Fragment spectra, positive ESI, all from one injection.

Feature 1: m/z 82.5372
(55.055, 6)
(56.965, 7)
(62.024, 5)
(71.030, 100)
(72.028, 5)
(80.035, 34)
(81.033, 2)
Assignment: No confident match or formula. Retention time: 0.9 min. Energy setting: 30.

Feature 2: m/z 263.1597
(84.081, 100) (C5H10N+)
(116.071, 15) (C5H10NO2+)
(130.086, 21) (C6H12NO2+)
(158.118, 11) (C8H16NO2+)
(200.128, 25) (C10H18NO3+ (loss of CH5NO2))
(217.155, 22) (C10H21N2O3+ (loss of CH2O2))
(221.150, 8) (C9H21N2O4+ (loss of C2H2O))
(245.150, 47) (C11H21N2O4+ (loss of H2O))
(246.133, 9) (C11H20NO5+ (loss of NH3))
(263.160, 39) (precursor)
Assignment: Ion C11H23N2O5+, likely [M+H]+ of C11H22N2O5; structure open. Confidence 0.98. Retention time: 0.9 min. Energy setting: 30.

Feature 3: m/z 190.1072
(84.045, 14) (C4H6NO+)
(84.081, 33) (C5H10N+)
(85.065, 32) (C5H9O+)
(87.044, 14) (C4H7O2+)
(102.055, 13) (C4H8NO2+ (loss of C4H8O2))
(102.091, 33) (C5H12NO+ (loss of C3H4O3))
(126.091, 23) (C7H12NO+ (loss of CH2O2 + H2O))
(130.050, 34) (C5H8NO3+ (loss of C3H8O))
(144.102, 100) (C7H14NO2+ (loss of CH2O2))
(190.107, 20) (precursor)
Assignment: The ion is C8H16NO4+. Confidence 1.00. Retention time: 0.9 min. Energy setting: 30.

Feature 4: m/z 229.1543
(70.066, 23) (C4H8N+)
(72.081, 7) (C4H10N+)
(86.097, 55) (C5H12N+)
(100.076, 100) (C5H10NO+)
(114.091, 10) (C6H12NO+)
(116.070, 75) (C5H10NO2+)
(142.086, 7) (C7H12NO2+ (loss of C4H9NO))
(183.113, 6) (C9H15N2O2+ (loss of C2H6O))
(196.060, 14)
(229.154, 46) (precursor)
Assignment: Ion C11H21N2O3+, likely [M+H]+ of C11H20N2O3; structure open. Confidence 0.96. Retention time: 0.9 min. Energy setting: 30.
Candidates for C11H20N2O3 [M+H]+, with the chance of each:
  Leucylproline, CC(C)CC(N)C(=O)N1CCCC1C(=O)O (0.08)
  H-Ile-Pro-OH, CCC(C)C(N)C(=O)N1CCCC1C(=O)O (0.03)
  none of these (0.89)

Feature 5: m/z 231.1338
(70.066, 28) (C4H8N+)
(84.081, 17) (C5H10N+)
(88.039, 28) (C3H6NO2+)
(88.076, 100) (C4H10NO+)
(100.076, 28) (C5H10NO+)
(101.079, 20)
(116.071, 72) (C5H10NO2+)
(171.076, 21) (C7H11N2O3+ (loss of C3H8O))
(196.060, 44)
(231.134, 69) (precursor)
Assignment: The ion is C10H19N2O4+. This ion alone may not settle the call. Confidence 0.97. Retention time: 1.0 min. Energy setting: 30.

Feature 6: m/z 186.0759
(70.066, 21) (C4H8N+)
(84.045, 19) (C4H6NO+)
(88.022, 15)
(98.060, 14) (C5H8NO+ (loss of C3H4O3))
(112.076, 26) (C6H10NO+ (loss of C2H2O3))
(116.071, 97) (C5H10NO2+ (loss of C3H2O2))
(126.055, 32) (C6H8NO2+ (loss of C2H4O2))
(138.055, 42) (C7H8NO2+ (loss of CH4O2))
(140.071, 100) (C7H10NO2+ (loss of CH2O2))
(144.066, 32) (C6H10NO3+ (loss of C2H2O))
Assignment: The ion is C8H12NO4+. Confidence 0.99. Retention time: 1.0 min. Energy setting: 30.

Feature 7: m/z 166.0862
(74.024, 4)
(103.054, 4)
(107.049, 2)
(110.035, 3)
(120.081, 100) (C8H10N+ (loss of CH2O2))
(121.084, 4)
(124.047, 2)
(131.049, 4)
(149.060, 1)
(166.087, 4) (precursor)
Assignment: The ion is C9H12NO2+. Confidence 1.00. Retention time: 1.0 min. Energy setting: 30.

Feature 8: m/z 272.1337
(69.034, 85) (C4H5O+)
(70.066, 55)
(81.034, 32) (C5H5O+)
(83.049, 47) (C5H7O+)
(90.055, 40)
(111.044, 52) (C6H7O2+)
(129.055, 100) (C6H9O3+)
(165.076, 36) (C6H13O5+)
(207.086, 66) (C8H15O6+ (loss of CH7NO2))
(255.108, 78) (C9H19O8+ (loss of NH3))
Assignment: The ion is C9H22NO8+. Confidence 1.00. Retention time: 1.0 min. Energy setting: 30.

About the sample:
Instrument: Thermo Scientific Q Exactive Plus
Repository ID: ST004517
